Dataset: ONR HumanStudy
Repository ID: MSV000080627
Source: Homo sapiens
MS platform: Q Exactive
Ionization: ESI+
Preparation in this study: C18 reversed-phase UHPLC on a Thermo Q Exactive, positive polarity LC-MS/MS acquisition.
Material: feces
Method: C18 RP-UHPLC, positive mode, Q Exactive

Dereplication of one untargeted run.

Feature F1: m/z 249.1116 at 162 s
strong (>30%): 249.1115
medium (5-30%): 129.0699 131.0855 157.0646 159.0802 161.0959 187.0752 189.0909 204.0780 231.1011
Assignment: Composition C14H17O4+; not identified further. (p = 1.00).
Fragment ions: 249.1115 = C14H17O4+ precursor; 231.1011 = C14H15O3+ (loss of H2O); 189.0909 = C12H13O2+ (loss of C2H4O2); 187.0752 = C12H11O2+ (loss of C2H6O2); 161.0959 = C11H13O+ (loss of C3H4O3); 159.0802 = C11H11O+ (loss of C3H6O3); 157.0646 = C11H9O+ (loss of C3H8O3); 131.0855 = C10H11+; 129.0699 = C10H9+

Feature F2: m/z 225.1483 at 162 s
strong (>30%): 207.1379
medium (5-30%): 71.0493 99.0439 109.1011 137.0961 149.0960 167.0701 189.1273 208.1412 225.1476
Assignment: Ion C13H21O3+, likely [M+H]+ of C13H20O3; structure open. (p = 0.89).
Fragment ions: 225.1476 = C13H21O3+ precursor; 207.1379 = C13H19O2+ (loss of H2O); 189.1273 = C13H17O+ (loss of 2 H2O); 167.0701 = C9H11O3+ (loss of C4H10); 137.0961 = C9H13O+ (loss of C4H8O2); 109.1011 = C8H13+; 99.0439 = C5H7O2+; 71.0493 = C4H7O+

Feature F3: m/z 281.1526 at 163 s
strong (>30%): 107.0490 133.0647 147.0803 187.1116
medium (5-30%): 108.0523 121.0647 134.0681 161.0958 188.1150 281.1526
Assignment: Composition C19H21O2+; not identified further. (p = 0.98).
Fragment ions: 281.1526 = C19H21O2+ precursor; 187.1116 = C13H15O+ (loss of C6H6O); 161.0958 = C11H13O+; 147.0803 = C10H11O+; 133.0647 = C9H9O+; 121.0647 = C8H9O+; 107.0490 = C7H7O+

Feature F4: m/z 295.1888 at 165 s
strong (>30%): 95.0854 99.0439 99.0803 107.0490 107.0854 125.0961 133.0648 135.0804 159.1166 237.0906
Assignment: Ion C17H27O4+, likely [M+H]+ of C17H26O4; structure open. (p = 0.97).
Fragment ions: 159.1166 = C12H15+; 133.0648 = C9H9O+; 107.0854 = C8H11+; 107.0490 = C7H7O+; 99.0803 = C6H11O+; 99.0439 = C5H7O2+; 95.0854 = C7H11+

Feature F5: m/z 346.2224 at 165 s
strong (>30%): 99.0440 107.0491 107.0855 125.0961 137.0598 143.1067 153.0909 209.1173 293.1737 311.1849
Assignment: Composition C17H32NO6+; not identified further. (p = 0.99).
Fragment ions: 311.1849 = C17H27O5+ (loss of H2O + NH3); 293.1737 = C17H25O4+ (loss of 2 H2O + NH3); 153.0909 = C9H13O2+; 143.1067 = C8H15O2+; 137.0598 = C8H9O2+; 107.0855 = C8H11+; 107.0491 = C7H7O+; 99.0440 = C5H7O2+

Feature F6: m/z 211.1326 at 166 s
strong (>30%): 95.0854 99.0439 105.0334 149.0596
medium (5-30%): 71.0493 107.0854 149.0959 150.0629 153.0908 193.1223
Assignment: Composition C12H19O3+; not identified further. (p = 0.98).
Fragment ions: 193.1223 = C12H17O2+ (loss of H2O); 153.0908 = C9H13O2+ (loss of C3H6O); 149.0596 = C9H9O2+ (loss of C3H10O); 107.0854 = C8H11+; 105.0334 = C7H5O+; 99.0439 = C5H7O2+; 95.0854 = C7H11+; 71.0493 = C4H7O+

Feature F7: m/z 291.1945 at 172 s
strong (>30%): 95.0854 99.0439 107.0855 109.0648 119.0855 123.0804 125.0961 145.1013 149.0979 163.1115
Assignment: Composition C18H27O3+; not identified further. (p = 1.00).
Fragment ions: 163.1115 = C11H15O+; 145.1013 = C11H13+; 119.0855 = C9H11+; 109.0648 = C7H9O+; 107.0855 = C8H11+; 99.0439 = C5H7O2+; 95.0854 = C7H11+

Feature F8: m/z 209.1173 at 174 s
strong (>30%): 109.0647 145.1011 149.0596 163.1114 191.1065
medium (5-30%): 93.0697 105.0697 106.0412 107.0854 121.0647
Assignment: Composition C12H17O3+; not identified further. (p = 1.00).
Fragment ions: 191.1065 = C12H15O2+ (loss of H2O); 163.1114 = C11H15O+ (loss of CH2O2); 149.0596 = C9H9O2+ (loss of C3H8O); 145.1011 = C11H13+ (loss of CH2O2 + H2O); 121.0647 = C8H9O+ (loss of C4H8O2); 109.0647 = C7H9O+; 107.0854 = C8H11+; 105.0697 = C8H9+; 93.0697 = C7H9+

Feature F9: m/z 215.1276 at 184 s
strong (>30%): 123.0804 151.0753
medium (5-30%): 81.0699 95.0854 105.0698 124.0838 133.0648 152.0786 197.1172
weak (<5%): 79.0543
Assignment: Ion C11H19O4+, likely [M+H]+ of C11H18O4; structure open. (p = 0.93).
Ranked candidates for C11H18O4 [M+H]+: 11% COC(=O)CCC=CCCCC(=O)OC (in silico); 9% dimethyl 2-(4-methylpent-4-enyl)propanedioate, C=C(C)CCCC(C(=O)OC)C(=O)OC; 4% dimethyl (Z)-3-methyloct-2-enedioate, COC(=O)C=C(C)CCCCC(=O)OC; 76% other
Fragment ions: 197.1172 = C11H17O3+ (loss of H2O); 151.0753 = C9H11O2+ (loss of C2H8O2); 133.0648 = C9H9O+ (loss of C2H10O3); 105.0698 = C8H9+; 95.0854 = C7H11+; 81.0699 = C6H9+; 79.0543 = C6H7+

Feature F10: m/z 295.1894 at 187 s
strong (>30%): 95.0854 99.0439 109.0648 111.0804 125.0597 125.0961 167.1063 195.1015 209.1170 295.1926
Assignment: Composition C17H27O4+; not identified further. (p = 0.99).
Fragment ions: 295.1926 = C17H27O4+ precursor; 209.1170 = C12H17O3+ (loss of C5H10O); 195.1015 = C11H15O3+; 167.1063 = C10H15O2+; 125.0597 = C7H9O2+; 111.0804 = C7H11O+; 109.0648 = C7H9O+; 99.0439 = C5H7O2+; 95.0854 = C7H11+

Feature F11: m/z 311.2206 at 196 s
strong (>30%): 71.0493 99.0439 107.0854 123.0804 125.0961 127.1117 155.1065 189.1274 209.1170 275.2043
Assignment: Composition C18H31O4+; not identified further. (p = 0.99).
Fragment ions: 209.1170 = C12H17O3+; 155.1065 = C9H15O2+; 127.1117 = C8H15O+; 107.0854 = C8H11+; 99.0439 = C5H7O2+; 71.0493 = C4H7O+

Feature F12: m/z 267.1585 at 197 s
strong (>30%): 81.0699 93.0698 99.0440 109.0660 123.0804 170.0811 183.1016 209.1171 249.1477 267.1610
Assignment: Composition C15H23O4+; not identified further. (p = 1.00).
Fragment ions: 267.1610 = C15H23O4+ precursor; 249.1477 = C15H21O3+ (loss of H2O); 209.1171 = C12H17O3+ (loss of C3H6O); 183.1016 = C10H15O3+ (loss of C5H8O); 109.0660 = C7H9O+; 99.0440 = C5H7O2+; 93.0698 = C7H9+; 81.0699 = C6H9+

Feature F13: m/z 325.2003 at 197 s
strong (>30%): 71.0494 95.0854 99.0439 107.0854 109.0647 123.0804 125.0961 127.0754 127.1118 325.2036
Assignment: Composition C18H29O5+; not identified further. (p = 0.92).
Fragment ions: 325.2036 = C18H29O5+ precursor; 127.1118 = C8H15O+; 127.0754 = C7H11O2+; 109.0647 = C7H9O+; 107.0854 = C8H11+; 99.0439 = C5H7O2+; 95.0854 = C7H11+; 71.0494 = C4H7O+

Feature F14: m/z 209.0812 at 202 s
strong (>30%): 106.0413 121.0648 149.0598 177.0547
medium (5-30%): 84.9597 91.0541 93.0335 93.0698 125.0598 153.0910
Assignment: Composition C11H13O4+; not identified further. (p = 1.00).
Fragment ions: 177.0547 = C10H9O3+ (loss of CH4O); 153.0910 = C9H13O2+ (loss of C2O2); 149.0598 = C9H9O2+ (loss of C2H4O2); 125.0598 = C7H9O2+ (loss of C4H4O2); 121.0648 = C8H9O+ (loss of C3H4O3); 93.0698 = C7H9+; 93.0335 = C6H5O+; 91.0541 = C7H7+

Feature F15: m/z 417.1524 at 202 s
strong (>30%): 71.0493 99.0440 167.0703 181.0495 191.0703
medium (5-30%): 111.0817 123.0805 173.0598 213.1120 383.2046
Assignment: Composition C22H25O8+; not identified further. (p = 0.96).
Fragment ions: 213.1120 = C11H17O4+; 191.0703 = C11H11O3+; 181.0495 = C9H9O4+; 173.0598 = C11H9O2+; 167.0703 = C9H11O3+; 111.0817 = C7H11O+; 99.0440 = C5H7O2+; 71.0493 = C4H7O+

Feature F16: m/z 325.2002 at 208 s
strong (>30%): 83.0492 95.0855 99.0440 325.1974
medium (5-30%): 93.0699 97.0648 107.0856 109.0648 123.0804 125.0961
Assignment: Ion C18H29O5+, likely [M+H]+ of C18H28O5; structure open. (p = 0.86).
Ranked candidates for C18H28O5 [M+H]+: 9% Hymeglusin, CC(=CC(=O)O)C=C(C)CC(C)CCCCC1OC(=O)C1CO; 5% CC12CC3OCCCC3OC1CC1OC3CCCOC3CC1O2; 86% other
Fragment ions: 325.1974 = C18H29O5+ precursor; 109.0648 = C7H9O+; 107.0856 = C8H11+; 99.0440 = C5H7O2+; 97.0648 = C6H9O+; 95.0855 = C7H11+; 93.0699 = C7H9+; 83.0492 = C5H7O+

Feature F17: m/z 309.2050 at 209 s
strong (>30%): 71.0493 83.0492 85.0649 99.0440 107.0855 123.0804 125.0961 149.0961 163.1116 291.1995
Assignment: Composition C18H29O4+; not identified further. (p = 1.00).
Fragment ions: 163.1116 = C11H15O+; 107.0855 = C8H11+; 99.0440 = C5H7O2+; 85.0649 = C5H9O+; 83.0492 = C5H7O+; 71.0493 = C4H7O+

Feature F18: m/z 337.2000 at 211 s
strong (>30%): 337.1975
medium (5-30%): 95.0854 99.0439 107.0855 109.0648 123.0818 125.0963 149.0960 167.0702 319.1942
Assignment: Ion formula probably C19H29O5+. This ion alone may not settle the call. (p = 0.71).
Fragment ions: 337.1975 = C19H29O5+ precursor; 167.0702 = C9H11O3+; 109.0648 = C7H9O+; 107.0855 = C8H11+; 99.0439 = C5H7O2+; 95.0854 = C7H11+

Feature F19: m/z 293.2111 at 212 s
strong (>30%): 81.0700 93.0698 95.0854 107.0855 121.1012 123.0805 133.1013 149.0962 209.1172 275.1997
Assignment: Composition C18H29O3+; not identified further. Class: Fatty Acyls. (p = 1.00).
Fragment ions: 275.1997 = C18H27O2+ (loss of H2O); 209.1172 = C12H17O3+ (loss of C6H12); 133.1013 = C10H13+; 107.0855 = C8H11+; 95.0854 = C7H11+; 93.0698 = C7H9+; 81.0700 = C6H9+

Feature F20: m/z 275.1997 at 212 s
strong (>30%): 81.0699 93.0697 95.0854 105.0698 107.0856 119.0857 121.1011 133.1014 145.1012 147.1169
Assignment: No confident match or formula.

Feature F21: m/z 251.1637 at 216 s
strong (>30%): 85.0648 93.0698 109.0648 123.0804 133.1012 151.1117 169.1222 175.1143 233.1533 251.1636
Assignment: Composition C15H23O3+; not identified further. (p = 1.00).
Fragment ions: 251.1636 = C15H23O3+ precursor; 233.1533 = C15H21O2+ (loss of H2O); 169.1222 = C10H17O2+ (loss of C5H6O); 151.1117 = C10H15O+; 133.1012 = C10H13+; 109.0648 = C7H9O+; 93.0698 = C7H9+; 85.0648 = C5H9O+

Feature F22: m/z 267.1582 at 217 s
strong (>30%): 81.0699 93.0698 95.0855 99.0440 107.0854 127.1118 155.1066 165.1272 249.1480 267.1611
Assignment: Composition C15H23O4+; not identified further. (p = 0.99).
Ranked candidates: 8% CC1=COC2OC3(C)CCC4C(C)CCC1C24OO3 as [M+H]+; 6% Dihydroartemisinin, CC1CCC2C(C)C(O)OC3OC4(C)CCC1C32OO4 as [M+H-H2O]+; 86% other
Fragment ions: 267.1611 = C15H23O4+ precursor; 249.1480 = C15H21O3+ (loss of H2O); 165.1272 = C11H17O+; 155.1066 = C9H15O2+; 127.1118 = C8H15O+; 107.0854 = C8H11+; 99.0440 = C5H7O2+; 95.0855 = C7H11+; 93.0698 = C7H9+; 81.0699 = C6H9+

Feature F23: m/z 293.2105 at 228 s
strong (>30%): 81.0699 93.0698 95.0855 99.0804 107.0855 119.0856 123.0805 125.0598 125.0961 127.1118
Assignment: Composition C18H29O3+; not identified further. (p = 1.00).
Fragment ions: 127.1118 = C8H15O+; 125.0598 = C7H9O2+; 119.0856 = C9H11+; 107.0855 = C8H11+; 99.0804 = C6H11O+; 95.0855 = C7H11+; 93.0698 = C7H9+; 81.0699 = C6H9+

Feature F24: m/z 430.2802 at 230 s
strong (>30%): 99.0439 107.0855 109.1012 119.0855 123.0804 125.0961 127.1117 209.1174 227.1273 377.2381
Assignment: Composition C22H40NO7+; not identified further. (p = 0.99).
Fragment ions: 227.1273 = C12H19O4+; 209.1174 = C12H17O3+; 127.1117 = C8H15O+; 119.0855 = C9H11+; 109.1012 = C8H13+; 107.0855 = C8H11+; 99.0439 = C5H7O2+

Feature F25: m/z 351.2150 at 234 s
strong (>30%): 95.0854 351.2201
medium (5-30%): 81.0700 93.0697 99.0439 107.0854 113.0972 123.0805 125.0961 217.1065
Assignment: Composition C20H31O5+; not identified further. (p = 0.95).
Fragment ions: 351.2201 = C20H31O5+ precursor; 217.1065 = C10H17O5+; 113.0972 = C7H13O+; 107.0854 = C8H11+; 99.0439 = C5H7O2+; 95.0854 = C7H11+; 93.0697 = C7H9+; 81.0700 = C6H9+

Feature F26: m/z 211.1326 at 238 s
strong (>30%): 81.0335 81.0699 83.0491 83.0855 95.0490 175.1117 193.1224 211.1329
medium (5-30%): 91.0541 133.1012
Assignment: Composition C12H19O3+; not identified further. (p = 1.00).
Fragment ions: 211.1329 = C12H19O3+ precursor; 193.1224 = C12H17O2+ (loss of H2O); 175.1117 = C12H15O+ (loss of 2 H2O); 133.1012 = C10H13+ (loss of C2H6O3); 95.0490 = C6H7O+; 91.0541 = C7H7+; 83.0855 = C6H11+; 83.0491 = C5H7O+; 81.0699 = C6H9+; 81.0335 = C5H5O+

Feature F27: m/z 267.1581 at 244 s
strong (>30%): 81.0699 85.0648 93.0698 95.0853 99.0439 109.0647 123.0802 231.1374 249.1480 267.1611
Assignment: Composition C15H23O4+; not identified further. (p = 1.00).
Ranked candidates: 14% CC1=COC2OC3(C)CCC4C(C)CCC1C24OO3 as [M+H]+; 9% Dihydroartemisinin, CC1CCC2C(C)C(O)OC3OC4(C)CCC1C32OO4 as [M+H-H2O]+; 4% CC1CCC2C(C)C(O)OC3OCC4(C)CC1C32OO4 as [M+H-H2O]+; 73% other
Fragment ions: 267.1611 = C15H23O4+ precursor; 249.1480 = C15H21O3+ (loss of H2O); 231.1374 = C15H19O2+ (loss of 2 H2O); 109.0647 = C7H9O+; 99.0439 = C5H7O2+; 95.0853 = C7H11+; 93.0698 = C7H9+; 85.0648 = C5H9O+; 81.0699 = C6H9+

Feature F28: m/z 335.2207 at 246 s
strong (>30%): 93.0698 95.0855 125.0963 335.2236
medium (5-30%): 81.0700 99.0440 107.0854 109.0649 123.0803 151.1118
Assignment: Ion C20H31O4+, likely [M+H]+ of C20H30O4; structure open. (p = 0.84).
Fragment ions: 335.2236 = C20H31O4+ precursor; 151.1118 = C10H15O+; 109.0649 = C7H9O+; 107.0854 = C8H11+; 99.0440 = C5H7O2+; 95.0855 = C7H11+; 93.0698 = C7H9+; 81.0700 = C6H9+

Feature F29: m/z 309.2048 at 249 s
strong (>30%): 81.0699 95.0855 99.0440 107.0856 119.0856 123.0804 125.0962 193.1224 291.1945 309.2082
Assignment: Composition C18H29O4+; not identified further. (p = 1.00).
Fragment ions: 309.2082 = C18H29O4+ precursor; 291.1945 = C18H27O3+ (loss of H2O); 193.1224 = C12H17O2+; 119.0856 = C9H11+; 107.0856 = C8H11+; 99.0440 = C5H7O2+; 95.0855 = C7H11+; 81.0699 = C6H9+

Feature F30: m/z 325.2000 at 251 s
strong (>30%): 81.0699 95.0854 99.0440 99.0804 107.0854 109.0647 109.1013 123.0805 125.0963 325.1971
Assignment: Unassigned.

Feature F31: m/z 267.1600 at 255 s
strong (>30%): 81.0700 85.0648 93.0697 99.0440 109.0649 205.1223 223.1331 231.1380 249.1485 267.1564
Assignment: Composition C15H23O4+; not identified further. (p = 1.00).
Fragment ions: 267.1564 = C15H23O4+ precursor; 249.1485 = C15H21O3+ (loss of H2O); 231.1380 = C15H19O2+ (loss of 2 H2O); 223.1331 = C13H19O3+ (loss of C2H4O); 205.1223 = C13H17O2+ (loss of C2H6O2); 109.0649 = C7H9O+; 99.0440 = C5H7O2+; 93.0697 = C7H9+; 85.0648 = C5H9O+; 81.0700 = C6H9+

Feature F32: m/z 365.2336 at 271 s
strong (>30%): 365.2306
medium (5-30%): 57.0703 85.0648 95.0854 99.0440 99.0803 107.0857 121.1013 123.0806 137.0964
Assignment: Composition C21H33O5+; not identified further. (p = 1.00).
Fragment ions: 365.2306 = C21H33O5+ precursor; 137.0964 = C9H13O+; 107.0857 = C8H11+; 99.0803 = C6H11O+; 99.0440 = C5H7O2+; 95.0854 = C7H11+; 85.0648 = C5H9O+; 57.0703 = C4H9+

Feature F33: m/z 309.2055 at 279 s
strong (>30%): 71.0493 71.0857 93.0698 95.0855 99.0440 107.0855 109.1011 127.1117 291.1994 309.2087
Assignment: Composition C18H29O4+; not identified further. (p = 1.00).
Fragment ions: 309.2087 = C18H29O4+ precursor; 127.1117 = C8H15O+; 109.1011 = C8H13+; 107.0855 = C8H11+; 99.0440 = C5H7O2+; 95.0855 = C7H11+; 93.0698 = C7H9+; 71.0857 = C5H11+; 71.0493 = C4H7O+

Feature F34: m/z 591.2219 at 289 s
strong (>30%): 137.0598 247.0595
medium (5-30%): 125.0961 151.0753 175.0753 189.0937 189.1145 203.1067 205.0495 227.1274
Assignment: No annotation.

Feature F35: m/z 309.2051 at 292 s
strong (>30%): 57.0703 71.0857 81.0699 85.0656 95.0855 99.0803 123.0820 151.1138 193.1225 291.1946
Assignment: Composition C18H29O4+; not identified further. (p = 0.99).
Fragment ions: 291.1946 = C18H27O3+ (loss of H2O); 193.1225 = C12H17O2+; 99.0803 = C6H11O+; 95.0855 = C7H11+; 85.0656 = C5H9O+; 81.0699 = C6H9+; 71.0857 = C5H11+; 57.0703 = C4H9+

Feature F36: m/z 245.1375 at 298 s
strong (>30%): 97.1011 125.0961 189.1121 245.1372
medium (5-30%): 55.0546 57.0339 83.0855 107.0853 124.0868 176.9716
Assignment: Composition C12H21O5+; not identified further. (p = 1.00).
Fragment ions: 245.1372 = C12H21O5+ precursor; 189.1121 = C9H17O4+ (loss of C3H4O); 107.0853 = C8H11+; 97.1011 = C7H13+; 83.0855 = C6H11+; 57.0339 = C3H5O+; 55.0546 = C4H7+
